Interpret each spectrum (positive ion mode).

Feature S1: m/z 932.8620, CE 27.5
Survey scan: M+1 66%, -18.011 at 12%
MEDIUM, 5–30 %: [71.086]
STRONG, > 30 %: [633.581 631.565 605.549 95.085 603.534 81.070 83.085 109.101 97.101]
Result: Level 3: TG 56:2 | C59H110O6 | [M+NH4]+. tR 25.3 min.
Peak assignments: 633.581 = C41H77O4+; 631.565 = C41H75O4+; 605.549 = C39H73O4+; 603.534 = C39H71O4+; 109.101 = C8H13+; 97.101 = C7H13+; 95.085 = C7H11+; 83.085 = C6H11+; 81.070 = C6H9+; 71.086 = C5H11+

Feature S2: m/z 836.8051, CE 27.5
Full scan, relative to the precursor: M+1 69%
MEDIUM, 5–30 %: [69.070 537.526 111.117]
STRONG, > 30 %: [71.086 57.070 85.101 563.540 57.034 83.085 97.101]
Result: Ion C53H106NO5+, likely [M+NH4]+ of C53H102O5; structure open. Likely class: Glycerolipids. tR 25.3 min.
Peak assignments: 563.540 = C37H71O3+; 111.117 = C8H15+; 97.101 = C7H13+; 85.101 = C6H13+; 83.085 = C6H11+; 71.086 = C5H11+; 69.070 = C5H9+; 57.070 = C4H9+; 57.034 = C3H5O+

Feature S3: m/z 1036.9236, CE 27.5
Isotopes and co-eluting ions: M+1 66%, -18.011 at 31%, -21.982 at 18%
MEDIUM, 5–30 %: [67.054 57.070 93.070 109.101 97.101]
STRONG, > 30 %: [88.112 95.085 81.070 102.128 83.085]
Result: Composition C67H122NO6+; not identified further. Likely class: Glycerolipids. tR 25.3 min.
Peak assignments: 109.101 = C8H13+; 97.101 = C7H13+; 95.085 = C7H11+; 93.070 = C7H9+; 83.085 = C6H11+; 81.070 = C6H9+; 67.054 = C5H7+; 57.070 = C4H9+

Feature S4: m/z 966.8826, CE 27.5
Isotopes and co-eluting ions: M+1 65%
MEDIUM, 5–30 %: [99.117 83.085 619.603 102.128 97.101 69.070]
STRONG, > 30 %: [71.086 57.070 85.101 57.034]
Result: Composition C63H116NO5+; not identified further. This ion alone may not settle the call. tR 25.4 min.
Peak assignments: 619.603 = C41H79O3+; 102.128 = C6H16N+; 99.117 = C7H15+; 97.101 = C7H13+; 85.101 = C6H13+; 83.085 = C6H11+; 71.086 = C5H11+; 69.070 = C5H9+; 57.070 = C4H9+; 57.034 = C3H5O+

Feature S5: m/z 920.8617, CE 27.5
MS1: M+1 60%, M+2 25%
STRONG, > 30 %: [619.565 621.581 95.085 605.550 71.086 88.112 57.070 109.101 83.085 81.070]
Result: Composition C58H114NO6+; not identified further. tR 25.4 min.
Peak assignments: 621.581 = C40H77O4+; 619.565 = C40H75O4+; 605.550 = C39H73O4+; 109.101 = C8H13+; 95.085 = C7H11+; 83.085 = C6H11+; 81.070 = C6H9+; 71.086 = C5H11+; 57.070 = C4H9+

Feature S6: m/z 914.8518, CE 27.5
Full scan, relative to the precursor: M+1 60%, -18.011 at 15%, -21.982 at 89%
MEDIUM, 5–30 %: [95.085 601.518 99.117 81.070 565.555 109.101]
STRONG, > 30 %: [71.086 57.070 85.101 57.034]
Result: Composition C59H112NO5+; not identified further. This ion alone may not settle the call. tR 25.4 min.
Peak assignments: 601.518 = C39H69O4+; 565.555 = C37H73O3+; 109.101 = C8H13+; 99.117 = C7H15+; 95.085 = C7H11+; 85.101 = C6H13+; 81.070 = C6H9+; 71.086 = C5H11+; 57.070 = C4H9+; 57.034 = C3H5O+

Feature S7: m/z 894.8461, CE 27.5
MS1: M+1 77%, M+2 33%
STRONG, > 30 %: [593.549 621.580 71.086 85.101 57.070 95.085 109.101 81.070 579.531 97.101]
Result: Composition C56H112NO6+; not identified further. Likely class: Glycerolipids. tR 25.4 min.
Peak assignments: 621.580 = C40H77O4+; 593.549 = C38H73O4+; 109.101 = C8H13+; 97.101 = C7H13+; 95.085 = C7H11+; 85.101 = C6H13+; 81.070 = C6H9+; 71.086 = C5H11+; 57.070 = C4H9+

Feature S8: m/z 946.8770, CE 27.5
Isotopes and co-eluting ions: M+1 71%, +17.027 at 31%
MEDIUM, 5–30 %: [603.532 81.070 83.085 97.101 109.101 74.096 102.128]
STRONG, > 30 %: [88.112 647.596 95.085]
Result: Composition C60H116NO6+; not identified further. Likely class: Glycerolipids. tR 25.4 min.
Peak assignments: 647.596 = C42H79O4+; 603.532 = C39H71O4+; 109.101 = C8H13+; 97.101 = C7H13+; 95.085 = C7H11+; 83.085 = C6H11+; 81.070 = C6H9+

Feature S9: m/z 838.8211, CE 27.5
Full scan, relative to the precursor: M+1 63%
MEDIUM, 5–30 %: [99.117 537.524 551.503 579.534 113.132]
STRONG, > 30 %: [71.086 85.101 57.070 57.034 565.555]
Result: Ion formula probably C53H108NO5+. tR 25.5 min.
Peak assignments: 565.555 = C37H73O3+; 537.524 = C35H69O3+; 113.132 = C8H17+; 99.117 = C7H15+; 85.101 = C6H13+; 71.086 = C5H11+; 57.070 = C4H9+; 57.034 = C3H5O+

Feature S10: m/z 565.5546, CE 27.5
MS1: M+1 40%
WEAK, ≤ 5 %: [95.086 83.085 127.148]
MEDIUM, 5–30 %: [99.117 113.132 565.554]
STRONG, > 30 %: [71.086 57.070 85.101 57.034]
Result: Formula only (level 4): ion C37H73O3+; adduct uncertain. Co-elutes with S6, which gives this ion as a fragment: possibly formed in the source. tR 25.5 min.
Peak assignments: 565.554 = C37H73O3+ (precursor); 113.132 = C8H17+; 99.117 = C7H15+; 95.086 = C7H11+; 85.101 = C6H13+; 71.086 = C5H11+; 57.070 = C4H9+; 57.034 = C3H5O+

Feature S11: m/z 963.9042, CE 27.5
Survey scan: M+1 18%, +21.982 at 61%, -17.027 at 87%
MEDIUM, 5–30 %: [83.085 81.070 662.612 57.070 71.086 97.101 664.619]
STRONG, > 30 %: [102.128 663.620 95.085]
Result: Composition C60H119N2O6+; not identified further. This ion alone may not settle the call. tR 25.5 min.
Peak assignments: 102.128 = C6H16N+; 97.101 = C7H13+; 95.085 = C7H11+; 83.085 = C6H11+; 81.070 = C6H9+; 71.086 = C5H11+; 57.070 = C4H9+

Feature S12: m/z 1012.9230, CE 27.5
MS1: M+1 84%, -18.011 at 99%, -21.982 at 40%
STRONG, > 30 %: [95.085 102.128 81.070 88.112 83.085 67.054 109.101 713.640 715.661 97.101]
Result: Composition C65H122NO6+; not identified further. Likely class: Glycerolipids. tR 25.5 min.
Peak assignments: 715.661 = C47H87O4+; 109.101 = C8H13+; 97.101 = C7H13+; 95.085 = C7H11+; 83.085 = C6H11+; 81.070 = C6H9+; 67.054 = C5H7+

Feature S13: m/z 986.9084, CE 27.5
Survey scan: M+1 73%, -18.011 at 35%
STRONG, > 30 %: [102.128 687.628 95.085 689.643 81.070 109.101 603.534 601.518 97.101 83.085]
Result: Composition C63H120NO6+; not identified further. tR 25.5 min.
Peak assignments: 689.643 = C45H85O4+; 687.628 = C45H83O4+; 603.534 = C39H71O4+; 601.518 = C39H69O4+; 109.101 = C8H13+; 97.101 = C7H13+; 95.085 = C7H11+; 83.085 = C6H11+; 81.070 = C6H9+

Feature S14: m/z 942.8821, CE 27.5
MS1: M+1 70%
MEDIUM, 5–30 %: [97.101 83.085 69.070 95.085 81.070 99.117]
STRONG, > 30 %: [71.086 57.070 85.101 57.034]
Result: Composition C61H116NO5+; not identified further. This ion alone may not settle the call. tR 25.5 min.
Peak assignments: 99.117 = C7H15+; 97.101 = C7H13+; 95.085 = C7H11+; 85.101 = C6H13+; 83.085 = C6H11+; 81.070 = C6H9+; 71.086 = C5H11+; 69.070 = C5H9+; 57.070 = C4H9+; 57.034 = C3H5O+

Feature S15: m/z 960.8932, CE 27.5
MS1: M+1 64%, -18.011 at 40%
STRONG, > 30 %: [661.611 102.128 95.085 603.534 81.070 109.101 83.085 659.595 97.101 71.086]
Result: Composition C61H118NO6+; not identified further. tR 25.6 min.
Peak assignments: 661.611 = C43H81O4+; 659.595 = C43H79O4+; 603.534 = C39H71O4+; 109.101 = C8H13+; 97.101 = C7H13+; 95.085 = C7H11+; 83.085 = C6H11+; 81.070 = C6H9+; 71.086 = C5H11+

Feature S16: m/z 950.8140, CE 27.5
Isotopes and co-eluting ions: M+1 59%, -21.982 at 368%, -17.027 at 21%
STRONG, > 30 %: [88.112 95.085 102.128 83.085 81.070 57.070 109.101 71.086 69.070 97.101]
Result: Composition C59H109NNaO6+; not identified further. This ion alone may not settle the call. tR 25.6 min.
Peak assignments: 109.101 = C8H13+; 102.128 = C6H16N+; 97.101 = C7H13+; 95.085 = C7H11+; 88.112 = C5H14N+; 83.085 = C6H11+; 81.070 = C6H9+; 71.086 = C5H11+; 69.070 = C5H9+; 57.070 = C4H9+

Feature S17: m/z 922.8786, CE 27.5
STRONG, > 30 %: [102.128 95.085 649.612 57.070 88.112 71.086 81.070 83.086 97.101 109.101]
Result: Composition C58H116NO6+; not identified further. Likely class: Glycerolipids. tR 25.6 min.
Peak assignments: 649.612 = C42H81O4+; 109.101 = C8H13+; 97.101 = C7H13+; 95.085 = C7H11+; 83.086 = C6H11+; 81.070 = C6H9+; 71.086 = C5H11+; 57.070 = C4H9+

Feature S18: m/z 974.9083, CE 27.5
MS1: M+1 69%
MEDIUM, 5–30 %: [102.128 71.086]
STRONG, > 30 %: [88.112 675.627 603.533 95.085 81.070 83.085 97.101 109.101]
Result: Composition C62H120NO6+; not identified further. Likely class: Glycerolipids. tR 25.7 min.
Peak assignments: 675.627 = C44H83O4+; 603.533 = C39H71O4+; 109.101 = C8H13+; 97.101 = C7H13+; 95.085 = C7H11+; 83.085 = C6H11+; 81.070 = C6H9+; 71.086 = C5H11+

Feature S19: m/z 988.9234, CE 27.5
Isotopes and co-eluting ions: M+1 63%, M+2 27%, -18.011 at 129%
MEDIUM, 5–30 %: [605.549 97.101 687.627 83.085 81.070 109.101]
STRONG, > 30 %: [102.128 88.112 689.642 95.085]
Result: Composition C63H122NO6+; not identified further. Likely class: Glycerolipids. tR 25.7 min.
Peak assignments: 689.642 = C45H85O4+; 687.627 = C45H83O4+; 605.549 = C39H73O4+; 109.101 = C8H13+; 97.101 = C7H13+; 95.085 = C7H11+; 83.085 = C6H11+; 81.070 = C6H9+

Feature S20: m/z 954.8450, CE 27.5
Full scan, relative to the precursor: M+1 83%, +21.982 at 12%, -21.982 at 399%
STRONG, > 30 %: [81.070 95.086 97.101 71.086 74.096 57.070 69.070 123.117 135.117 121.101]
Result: Composition C61H112NO6+; not identified further. tR 25.7 min.
Peak assignments: 135.117 = C10H15+; 123.117 = C9H15+; 121.101 = C9H13+; 97.101 = C7H13+; 95.086 = C7H11+; 81.070 = C6H9+; 71.086 = C5H11+; 69.070 = C5H9+; 57.070 = C4H9+

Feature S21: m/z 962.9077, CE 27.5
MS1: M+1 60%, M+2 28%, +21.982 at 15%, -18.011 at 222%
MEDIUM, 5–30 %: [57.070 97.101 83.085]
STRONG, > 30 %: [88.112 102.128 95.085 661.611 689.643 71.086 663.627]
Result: Composition C61H120NO6+; not identified further. Likely class: Glycerolipids. tR 25.8 min.
Peak assignments: 689.643 = C45H85O4+; 663.627 = C43H83O4+; 661.611 = C43H81O4+; 97.101 = C7H13+; 95.085 = C7H11+; 83.085 = C6H11+; 71.086 = C5H11+; 57.070 = C4H9+

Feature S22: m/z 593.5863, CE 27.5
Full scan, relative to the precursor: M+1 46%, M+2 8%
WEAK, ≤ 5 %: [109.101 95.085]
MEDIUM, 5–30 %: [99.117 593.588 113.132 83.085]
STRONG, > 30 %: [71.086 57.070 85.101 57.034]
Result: Formula only (level 4): ion C39H77O3+; adduct uncertain. tR 25.8 min.
Peak assignments: 593.588 = C39H77O3+ (precursor); 113.132 = C8H17+; 99.117 = C7H15+; 85.101 = C6H13+; 83.085 = C6H11+; 71.086 = C5H11+; 57.070 = C4H9+; 57.034 = C3H5O+

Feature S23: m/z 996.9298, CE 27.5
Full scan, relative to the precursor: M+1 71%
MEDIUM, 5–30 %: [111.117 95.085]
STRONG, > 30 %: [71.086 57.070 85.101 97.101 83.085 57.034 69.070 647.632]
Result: Composition C65H122NO5+; not identified further. This ion alone may not settle the call. tR 25.9 min.
Peak assignments: 647.632 = C43H83O3+; 111.117 = C8H15+; 97.101 = C7H13+; 95.085 = C7H11+; 85.101 = C6H13+; 83.085 = C6H11+; 71.086 = C5H11+; 69.070 = C5H9+; 57.070 = C4H9+; 57.034 = C3H5O+

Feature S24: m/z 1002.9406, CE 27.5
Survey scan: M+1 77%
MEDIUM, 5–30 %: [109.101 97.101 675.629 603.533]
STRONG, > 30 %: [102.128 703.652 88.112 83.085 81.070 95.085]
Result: Composition C64H124NO6+; not identified further. tR 25.9 min.
Peak assignments: 675.629 = C44H83O4+; 603.533 = C39H71O4+; 109.101 = C8H13+; 97.101 = C7H13+; 95.085 = C7H11+; 83.085 = C6H11+; 81.070 = C6H9+

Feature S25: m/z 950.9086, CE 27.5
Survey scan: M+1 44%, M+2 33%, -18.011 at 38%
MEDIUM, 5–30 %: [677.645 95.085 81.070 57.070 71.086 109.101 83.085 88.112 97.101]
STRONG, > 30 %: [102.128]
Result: Composition C60H120NO6+; not identified further. tR 25.9 min.
Peak assignments: 677.645 = C44H85O4+; 109.101 = C8H13+; 97.101 = C7H13+; 95.085 = C7H11+; 83.085 = C6H11+; 81.070 = C6H9+; 71.086 = C5H11+; 57.070 = C4H9+

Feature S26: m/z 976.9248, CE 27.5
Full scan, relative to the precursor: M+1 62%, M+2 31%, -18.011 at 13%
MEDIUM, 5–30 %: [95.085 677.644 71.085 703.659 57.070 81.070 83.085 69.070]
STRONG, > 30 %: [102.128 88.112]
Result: Composition C62H122NO6+; not identified further. Likely class: Glycerolipids. tR 25.9 min.
Peak assignments: 703.659 = C46H87O4+; 677.644 = C44H85O4+; 95.085 = C7H11+; 83.085 = C6H11+; 81.070 = C6H9+; 71.085 = C5H11+; 69.070 = C5H9+; 57.070 = C4H9+

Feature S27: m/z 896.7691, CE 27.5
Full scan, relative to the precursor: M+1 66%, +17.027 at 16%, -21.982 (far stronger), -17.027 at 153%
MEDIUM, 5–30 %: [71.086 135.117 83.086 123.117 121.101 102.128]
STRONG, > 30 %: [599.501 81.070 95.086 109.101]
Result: Composition C57H102NO6+; not identified further. tR 25.9 min.
Peak assignments: 599.501 = C39H67O4+; 135.117 = C10H15+; 123.117 = C9H15+; 121.101 = C9H13+; 109.101 = C8H13+; 95.086 = C7H11+; 83.086 = C6H11+; 81.070 = C6H9+; 71.086 = C5H11+

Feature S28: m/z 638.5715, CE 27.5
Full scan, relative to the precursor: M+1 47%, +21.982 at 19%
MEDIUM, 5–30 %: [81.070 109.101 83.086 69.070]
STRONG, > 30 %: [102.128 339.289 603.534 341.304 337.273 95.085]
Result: Composition C39H76NO5+; not identified further. tR 26.0 min.
Peak assignments: 603.534 = C39H71O4+ (H2O + NH3 lost); 341.304 = C21H41O3+; 339.289 = C21H39O3+; 337.273 = C21H37O3+; 109.101 = C8H13+; 95.085 = C7H11+; 83.086 = C6H11+; 81.070 = C6H9+; 69.070 = C5H9+

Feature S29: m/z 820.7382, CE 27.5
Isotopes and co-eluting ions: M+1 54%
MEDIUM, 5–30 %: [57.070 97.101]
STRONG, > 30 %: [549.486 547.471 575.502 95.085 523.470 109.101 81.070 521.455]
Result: Composition C51H98NO6+; not identified further. tR 26.1 min.
Peak assignments: 575.502 = C37H67O4+; 549.486 = C35H65O4+; 547.471 = C35H63O4+; 523.470 = C33H63O4+; 521.455 = C33H61O4+; 109.101 = C8H13+; 97.101 = C7H13+; 95.085 = C7H11+; 81.070 = C6H9+; 57.070 = C4H9+

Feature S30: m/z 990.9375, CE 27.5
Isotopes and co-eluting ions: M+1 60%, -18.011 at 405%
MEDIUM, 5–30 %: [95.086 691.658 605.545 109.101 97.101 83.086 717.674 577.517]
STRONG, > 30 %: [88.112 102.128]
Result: Composition C63H124NO6+; not identified further. Likely class: Glycerolipids. tR 26.1 min.
Peak assignments: 717.674 = C47H89O4+; 691.658 = C45H87O4+; 577.517 = C37H69O4+; 109.101 = C8H13+; 97.101 = C7H13+; 95.086 = C7H11+; 83.086 = C6H11+

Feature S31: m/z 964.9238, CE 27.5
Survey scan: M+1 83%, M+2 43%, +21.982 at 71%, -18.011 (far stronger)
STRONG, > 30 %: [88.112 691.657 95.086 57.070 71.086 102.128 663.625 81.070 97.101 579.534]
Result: Composition C61H122NO6+; not identified further. Likely class: Glycerolipids. tR 26.1 min.
Peak assignments: 691.657 = C45H87O4+; 663.625 = C43H83O4+; 579.534 = C37H71O4+; 97.101 = C7H13+; 95.086 = C7H11+; 81.070 = C6H9+; 71.086 = C5H11+; 57.070 = C4H9+

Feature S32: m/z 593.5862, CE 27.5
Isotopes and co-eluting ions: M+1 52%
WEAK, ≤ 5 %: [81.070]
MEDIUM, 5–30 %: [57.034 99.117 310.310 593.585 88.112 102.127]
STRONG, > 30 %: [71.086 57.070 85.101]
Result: Best formula C39H76O3 as [M+H]+; not identified further. tR 26.2 min.
Peak assignments: 593.585 = C39H77O3+ (precursor); 99.117 = C7H15+; 85.101 = C6H13+; 81.070 = C6H9+; 71.086 = C5H11+; 57.070 = C4H9+; 57.034 = C3H5O+

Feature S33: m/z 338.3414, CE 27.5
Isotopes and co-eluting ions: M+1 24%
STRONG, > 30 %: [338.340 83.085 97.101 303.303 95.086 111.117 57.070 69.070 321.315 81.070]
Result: [M+H]+ of FA 22:1 amide, C22H43NO. tR 26.2 min.
Peak assignments: 338.340 = C22H44NO+ (precursor); 321.315 = C22H41O+ (NH3 lost); 111.117 = C8H15+; 97.101 = C7H13+; 95.086 = C7H11+; 83.085 = C6H11+; 81.070 = C6H9+; 69.070 = C5H9+; 57.070 = C4H9+

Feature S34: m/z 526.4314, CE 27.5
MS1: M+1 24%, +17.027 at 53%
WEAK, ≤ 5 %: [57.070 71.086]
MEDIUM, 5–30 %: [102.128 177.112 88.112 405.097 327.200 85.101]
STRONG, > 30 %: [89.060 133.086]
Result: Composition C27H60NO8+; not identified further. Likely class: Organooxygen compounds. tR 26.3 min.
Peak assignments: 327.200 = C14H31O8+; 85.101 = C6H13+; 71.086 = C5H11+; 57.070 = C4H9+

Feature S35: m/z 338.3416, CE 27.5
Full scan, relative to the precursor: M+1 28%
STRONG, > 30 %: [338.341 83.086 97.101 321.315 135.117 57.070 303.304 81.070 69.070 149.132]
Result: Ion C22H44NO+, likely [M+H]+ of C22H43NO; structure open. Likely class: Fatty Acyls. tR 26.5 min.
Peak assignments: 338.341 = C22H44NO+ (precursor); 321.315 = C22H41O+ (NH3 lost); 303.304 = C22H39+ (H2O + NH3 lost); 149.132 = C11H17+; 135.117 = C10H15+; 97.101 = C7H13+; 83.086 = C6H11+; 81.070 = C6H9+; 69.070 = C5H9+; 57.070 = C4H9+

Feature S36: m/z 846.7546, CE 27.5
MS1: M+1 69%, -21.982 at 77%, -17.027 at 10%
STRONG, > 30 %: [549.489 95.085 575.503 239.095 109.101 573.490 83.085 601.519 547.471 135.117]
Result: Composition C53H100NO6+; not identified further. Likely class: Glycerolipids. tR 26.7 min.
Peak assignments: 601.519 = C39H69O4+; 575.503 = C37H67O4+; 549.489 = C35H65O4+; 547.471 = C35H63O4+; 135.117 = C10H15+; 109.101 = C8H13+; 95.085 = C7H11+; 83.085 = C6H11+

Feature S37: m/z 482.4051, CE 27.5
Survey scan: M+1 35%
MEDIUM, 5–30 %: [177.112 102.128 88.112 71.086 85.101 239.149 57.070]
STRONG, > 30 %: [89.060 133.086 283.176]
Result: Composition C25H56NO7+; not identified further. Likely class: Organooxygen compounds. tR 26.7 min.
Peak assignments: 239.149 = C10H23O6+; 85.101 = C6H13+; 71.086 = C5H11+; 57.070 = C4H9+

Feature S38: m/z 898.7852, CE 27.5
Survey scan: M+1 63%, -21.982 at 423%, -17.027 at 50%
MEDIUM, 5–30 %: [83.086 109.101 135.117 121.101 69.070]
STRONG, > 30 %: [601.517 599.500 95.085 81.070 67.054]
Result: Ion C57H104NO6+, likely [M+NH4]+ of C57H100O6; structure open. Likely class: Glycerolipids. tR 26.7 min.
Peak assignments: 601.517 = C39H69O4+; 135.117 = C10H15+; 121.101 = C9H13+; 109.101 = C8H13+; 95.085 = C7H11+; 83.086 = C6H11+; 81.070 = C6H9+; 69.070 = C5H9+; 67.054 = C5H7+

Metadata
Mass spectrometer: Thermo Q Exactive Orbitrap
Sample metadata: run type: pooled QC; method: positive mode; chromatography: Reversed phase; Imtakt Cadenza CD-C18 (150 x 2.1mm, 3um); material: Heart; genotype: CHCHD10 S55L Het; sample source: Heart
Study: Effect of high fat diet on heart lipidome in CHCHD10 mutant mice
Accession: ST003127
